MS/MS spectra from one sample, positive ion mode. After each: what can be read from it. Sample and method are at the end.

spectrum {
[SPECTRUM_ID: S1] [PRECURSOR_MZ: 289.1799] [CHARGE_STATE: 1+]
Mz=191.1068 | i=100 | annotation=C12H15O2+ loss of C6H10O
Mz=151.0753 | i=95 | annotation=C9H11O2+ loss of C9H14O
Mz=177.0901 | i=35 | annotation=C11H13O2+ loss of C7H12O
Mz=203.1067 | i=23 | annotation=C13H15O2+ loss of C5H10O
Mz=176.0825 | i=20 | annotation=C11H12O2+•
Mz=135.0810 | i=18 | annotation=C9H11O+ loss of C9H14O2
Mz=205.1228 | i=16 | annotation=C13H17O2+ loss of C5H8O
Mz=215.1056 | i=15 | annotation=C14H15O2+ loss of C4H10O
Mz=189.0911 | i=13 | annotation=C12H13O2+ loss of C6H12O
Mz=163.1119 | i=11 | annotation=C11H15O+ loss of C7H10O2
Mz=188.0841 | i=11
Mz=173.0954 | i=10 | annotation=C12H13O+ loss of C6H12O2
Mz=190.0982 | i=10 | annotation=C12H14O2+•
Mz=192.1095 | i=9
Mz=123.0805 | i=9 | annotation=C8H11O+ loss of C10H14O2
Mz=163.0763 | i=8
Mz=175.0750 | i=8 | annotation=C11H11O2+ loss of C7H14O
Mz=201.0916 | i=7 | annotation=C13H13O2+ loss of C5H12O
}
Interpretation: Composition C18H25O3+; not identified further. Confidence 1.00. RT 4.5 min.

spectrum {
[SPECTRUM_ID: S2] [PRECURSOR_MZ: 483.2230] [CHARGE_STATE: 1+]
Mz=151.0753 | i=100 | annotation=C9H11O2+
Mz=191.1065 | i=20 | annotation=C12H15O2+
Mz=289.1800 | i=14 | annotation=C18H25O3+ loss of C6H10O7
Mz=175.0752 | i=12 | annotation=C11H11O2+
Mz=152.0785 | i=10
Mz=271.1693 | i=7 | annotation=C18H23O2+
Mz=217.0857 | i=7 | annotation=C13H13O3+
Mz=247.0962 | i=4 | annotation=C14H15O4+
Mz=372.1941 | i=4
Mz=141.0187 | i=3
Mz=177.0910 | i=3
}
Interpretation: Likely formula C24H34O10 ([M+H]+, ion C24H35O10+). Confidence 0.92. RT 4.5 min.

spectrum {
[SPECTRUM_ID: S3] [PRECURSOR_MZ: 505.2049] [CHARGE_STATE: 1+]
Mz=329.1726 | i=100 | annotation=C18H26NaO4+ loss of C6H8O6
Mz=505.2037 | i=50 | annotation=C24H34NaO10+ precursor
Mz=151.0753 | i=23 | annotation=C9H11O2+
Mz=330.1762 | i=21
Mz=363.1489 | i=15
Mz=381.1572 | i=7
Mz=199.0217 | i=6 | annotation=C6H8NaO6+
Mz=364.1526 | i=4
Mz=152.0782 | i=3
Mz=231.0895 | i=3
}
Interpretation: Likely formula C24H34O10 ([M+Na]+, ion C24H34NaO10+). Confidence 0.95. RT 4.6 min.

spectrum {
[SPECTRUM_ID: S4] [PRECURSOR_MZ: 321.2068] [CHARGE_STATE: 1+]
Mz=165.0907 | i=100 | annotation=C10H13O2+ loss of C9H16O2
Mz=166.0940 | i=12
Mz=137.0960 | i=11 | annotation=C9H13O+ loss of C10H16O3
Mz=167.0696 | i=4
}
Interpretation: [M+H]+ of 5'-Carboxy-alpha-chromanol (C19H28O4); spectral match. Cc1c(C)c2c(c(C)c1O)CCC(C)(CCCC(C)C(=O)O)O2 Regioisomers cannot be ruled out by MS2. RT 4.7 min.

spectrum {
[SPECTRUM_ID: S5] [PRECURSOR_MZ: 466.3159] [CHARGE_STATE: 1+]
Mz=412.2850 | i=100 | annotation=C26H38NO3+ loss of 3 H2O
Mz=337.2531 | i=78 | annotation=C24H33O+ loss of C2H11NO5
Mz=319.2427 | i=37 | annotation=C24H31+ loss of C2H13NO6
Mz=413.2883 | i=32
Mz=227.1425 | i=27 | annotation=C16H19O+
Mz=209.1324 | i=23 | annotation=C16H17+
Mz=338.2561 | i=19
Mz=158.0809 | i=19 | annotation=C7H12NO3+
Mz=213.1637 | i=16 | annotation=C16H21+
Mz=199.1488 | i=15 | annotation=C15H19+
Mz=227.1781 | i=14 | annotation=C17H23+
Mz=320.2447 | i=11
Mz=241.1960 | i=11
Mz=159.1162 | i=9 | annotation=C12H15+
Mz=211.1487 | i=9 | annotation=C16H19+
Mz=295.2419 | i=8
Mz=430.2954 | i=8
Mz=185.1324 | i=7 | annotation=C14H17+
}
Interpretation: Level 3: C26H43NO6 | [M+H]+ | glycocholic acid or isomer | CC(CCC(=O)NCC(=O)O)C1CCC2C3C(O)CC4CC(O)CCC4(C)C3CC(O)C12C Alternative with the same formula: glycohyocholic acid (CC(CCC(=O)NCC(=O)O)C1CCC2C3C(O)C(O)C4CC(O)CCC4(C)C3CCC12C). RT 4.8 min.

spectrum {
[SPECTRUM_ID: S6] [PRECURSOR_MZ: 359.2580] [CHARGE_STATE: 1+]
Mz=341.2484 | i=100 | annotation=C23H33O2+ loss of H2O
Mz=171.1165 | i=23 | annotation=C13H15+ loss of C10H20O3
Mz=281.2274 | i=21 | annotation=C21H29+ loss of C2H6O3
Mz=342.2513 | i=19
Mz=213.1640 | i=18 | annotation=C16H21+ loss of C7H14O3
Mz=254.2029 | i=17 | annotation=C19H26+•
Mz=199.1469 | i=16
Mz=159.1173 | i=14 | annotation=C12H15+
Mz=231.1390 | i=13
Mz=227.1801 | i=12 | annotation=C17H23+ loss of C6H12O3
Mz=173.1325 | i=11 | annotation=C13H17+ loss of C10H18O3
Mz=213.1278 | i=11 | annotation=C15H17O+ loss of C8H18O2
Mz=239.1792 | i=11 | annotation=C18H23+ loss of C5H12O3
Mz=185.1313 | i=10 | annotation=C14H17+ loss of C9H18O3
Mz=259.1691 | i=10 | annotation=C17H23O2+ loss of C6H12O
Mz=133.1013 | i=10 | annotation=C10H13+
Mz=147.1156 | i=9
Mz=145.1008 | i=9 | annotation=C11H13+
}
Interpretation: [M+H-2H2O]+ of C23H38O5; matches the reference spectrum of CC(CC(=O)O)C1CCC2C3C(O)CC4CC(O)CCC4(C)C3CC(O)C12C. RT 4.8 min.

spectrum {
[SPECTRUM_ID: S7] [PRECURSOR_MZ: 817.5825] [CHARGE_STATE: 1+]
Mz=355.2637 | i=100 | annotation=C24H35O2+
Mz=373.2743 | i=53 | annotation=C24H37O3+
Mz=356.2670 | i=27
Mz=374.2777 | i=15
Mz=337.2535 | i=4
Mz=357.2700 | i=3
}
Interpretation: Composition C48H81O10+; not identified further. Likely class: Steroids and steroid derivatives. Confidence 1.00. RT 5.2 min.
Chance of each structure for C24H40O5 [2M+H]+: cholic acid, CC(CCC(=O)O)C1CCC2C3C(O)CC4CC(O)CCC4(C)C3CC(O)C12C, p=30%; something else, p=70%

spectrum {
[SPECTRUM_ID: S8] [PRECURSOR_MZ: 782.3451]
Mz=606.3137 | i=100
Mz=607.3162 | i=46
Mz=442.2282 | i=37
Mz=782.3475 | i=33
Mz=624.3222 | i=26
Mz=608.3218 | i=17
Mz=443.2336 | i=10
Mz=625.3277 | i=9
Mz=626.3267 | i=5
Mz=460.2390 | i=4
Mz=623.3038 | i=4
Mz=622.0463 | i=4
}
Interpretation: No annotation. RT 6.1 min.

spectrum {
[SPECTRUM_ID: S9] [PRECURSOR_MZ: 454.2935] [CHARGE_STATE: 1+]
Mz=313.2740 | i=100 | annotation=C19H37O3+ loss of C2H8NO4P
Mz=314.2785 | i=20
Mz=282.2788 | i=18 | annotation=C18H36NO+ loss of C3H9O6P
Mz=155.0086 | i=4
Mz=283.2828 | i=4
}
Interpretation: lysophosphatidylethanolamine; LPE 16:0; C21H44NO7P; [M+H]+. RT 6.4 min.

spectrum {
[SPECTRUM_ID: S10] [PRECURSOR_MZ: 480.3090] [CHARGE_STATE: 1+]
Mz=339.2898 | i=100 | annotation=C21H39O3+ loss of C2H8NO4P
Mz=340.2927 | i=25
Mz=308.2949 | i=16 | annotation=C20H38NO+ loss of C3H9O6P
Mz=309.2975 | i=5
Mz=155.0103 | i=5 | annotation=C3H8O5P+
Mz=341.2956 | i=3
Mz=265.2529 | i=3
}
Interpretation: lysophosphatidylethanolamine; LPE 18:1; C23H46NO7P; [M+H]+. RT 6.6 min.

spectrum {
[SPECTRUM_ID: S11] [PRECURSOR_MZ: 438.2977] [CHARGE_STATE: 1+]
Mz=266.2847 | i=100 | annotation=C18H36N+ loss of C3H9O6P
Mz=267.2886 | i=25
Mz=284.2952 | i=20 | annotation=C18H38NO+ loss of C3H7O5P
Mz=438.2963 | i=12 | annotation=C21H45NO6P+ precursor
Mz=285.3002 | i=9
Mz=155.0101 | i=8 | annotation=C3H8O5P+
Mz=420.2887 | i=7 | annotation=C21H43NO5P+ loss of H2O
Mz=364.2654 | i=4
Mz=365.2734 | i=3
}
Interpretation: Likely formula C21H44NO6P ([M+H]+, ion C21H45NO6P+). Confidence 0.98. RT 6.6 min.

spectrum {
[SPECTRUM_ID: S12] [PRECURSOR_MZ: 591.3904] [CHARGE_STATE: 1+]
Mz=151.0753 | i=100 | annotation=C9H11O2+
Mz=191.1067 | i=25 | annotation=C12H15O2+
Mz=175.0756 | i=17 | annotation=C11H11O2+
Mz=480.3591 | i=13 | annotation=C32H48O3+•
Mz=217.0854 | i=11 | annotation=C13H13O3+
Mz=152.0781 | i=10
Mz=205.1217 | i=8 | annotation=C13H17O2+
Mz=481.3632 | i=6
Mz=291.0870 | i=6 | annotation=C15H15O6+
Mz=247.0976 | i=5
Mz=177.0904 | i=5 | annotation=C11H13O2+
Mz=141.0184 | i=5 | annotation=C6H5O4+
Mz=415.3557 | i=3
}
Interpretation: Composition C34H55O8+; not identified further. Confidence 0.95. RT 7.2 min.

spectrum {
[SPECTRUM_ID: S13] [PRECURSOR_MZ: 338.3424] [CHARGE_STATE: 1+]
Mz=338.3424 | i=100 | annotation=C22H44NO+ precursor
Mz=135.1167 | i=96 | annotation=C10H15+
Mz=97.1016 | i=83 | annotation=C7H13+
Mz=149.1322 | i=70 | annotation=C11H17+ loss of C11H27NO
Mz=121.1013 | i=68 | annotation=C9H13+
Mz=114.0916 | i=68 | annotation=C6H12NO+
Mz=83.0861 | i=66 | annotation=C6H11+
Mz=100.0760 | i=55 | annotation=C5H10NO+
Mz=107.0860 | i=50 | annotation=C8H11+
Mz=95.0861 | i=50 | annotation=C7H11+
Mz=303.3045 | i=49 | annotation=C22H39+ loss of H2O + NH3
Mz=125.0958 | i=46 | annotation=C8H13O+
Mz=111.0808 | i=45 | annotation=C7H11O+
Mz=109.1013 | i=44 | annotation=C8H13+
Mz=321.3158 | i=44 | annotation=C22H41O+ loss of NH3
Mz=128.1068 | i=42 | annotation=C7H14NO+
Mz=139.1114 | i=40 | annotation=C9H15O+ loss of C13H29N
Mz=97.0651 | i=38 | annotation=C6H9O+
}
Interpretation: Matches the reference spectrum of FA 22:1 amide: C22H43NO, ion [M+H]+. RT 9.2 min.

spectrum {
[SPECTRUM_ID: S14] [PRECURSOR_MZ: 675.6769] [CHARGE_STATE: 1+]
Mz=338.3423 | i=100 | annotation=C22H44NO+
Mz=339.3454 | i=27
Mz=321.3153 | i=27 | annotation=C22H41O+
Mz=303.3044 | i=15 | annotation=C22H39+
Mz=322.3190 | i=7
Mz=135.1168 | i=6 | annotation=C10H15+
Mz=111.1170 | i=5 | annotation=C8H15+
Mz=149.1324 | i=5 | annotation=C11H17+
Mz=142.1221 | i=5 | annotation=C8H16NO+
Mz=114.0919 | i=4 | annotation=C6H12NO+
Mz=97.1015 | i=4 | annotation=C7H13+
Mz=128.1065 | i=4 | annotation=C7H14NO+
Mz=156.1384 | i=4
Mz=304.3086 | i=3
Mz=121.1013 | i=3
Mz=212.2010 | i=3
Mz=109.1018 | i=3
Mz=163.1488 | i=3
}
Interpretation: Composition C44H87N2O2+; not identified further. Likely class: Fatty Acyls. Confidence 0.99. RT 9.2 min.

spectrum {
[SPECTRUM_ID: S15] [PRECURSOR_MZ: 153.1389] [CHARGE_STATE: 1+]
Mz=153.1386 | i=100 | annotation=C9H17N2+ precursor
Mz=125.1066 | i=11 | annotation=C7H13N2+ loss of C2H4
Mz=96.0810 | i=9 | annotation=C6H10N+ loss of C3H7N
Mz=98.0843 | i=4
Mz=122.0963 | i=3 | annotation=C8H12N+ loss of CH5N
Mz=123.0934 | i=3
Mz=111.0919 | i=2 | annotation=C6H11N2+ loss of C3H6
Mz=97.0822 | i=2
}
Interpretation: Composition C9H17N2+; not identified further. Confidence 1.00. RT 12.1 min.

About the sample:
Organism or sample type: Mus musculus
Acquired on: impact
Method: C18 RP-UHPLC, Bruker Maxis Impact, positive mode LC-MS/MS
